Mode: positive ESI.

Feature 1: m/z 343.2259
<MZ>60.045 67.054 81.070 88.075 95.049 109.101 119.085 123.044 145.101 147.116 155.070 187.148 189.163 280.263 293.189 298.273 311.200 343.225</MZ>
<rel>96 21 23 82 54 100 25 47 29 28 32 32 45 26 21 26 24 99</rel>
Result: Ion formula C22H31O3+; adduct and structure open. Estimated probability 0.98. It comes off at 6.2 min.

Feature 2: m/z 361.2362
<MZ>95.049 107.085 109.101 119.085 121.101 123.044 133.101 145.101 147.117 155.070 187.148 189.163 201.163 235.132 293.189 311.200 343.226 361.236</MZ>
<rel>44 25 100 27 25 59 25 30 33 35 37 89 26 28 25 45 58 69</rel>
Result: Ion formula C22H33O4+; adduct and structure open. Likely class: Prenol lipids. Estimated probability 1.00. It comes off at 6.2 min.

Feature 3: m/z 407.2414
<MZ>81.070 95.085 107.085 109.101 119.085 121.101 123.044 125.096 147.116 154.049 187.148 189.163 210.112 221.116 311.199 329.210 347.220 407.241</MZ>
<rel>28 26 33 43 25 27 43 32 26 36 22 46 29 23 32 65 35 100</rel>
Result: Likely formula C23H34O6 ([M+H]+, ion C23H35O6+). Estimated probability 0.92. It comes off at 6.2 min.

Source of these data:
Sample origin: Alternaria
Mass spectrometer: Q Exactive
Sample: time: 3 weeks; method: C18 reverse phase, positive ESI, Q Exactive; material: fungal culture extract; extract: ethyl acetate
Project: Chemical and Genetic Fungal Diversity
Tags: LCMS, ALTERNARIA
Repository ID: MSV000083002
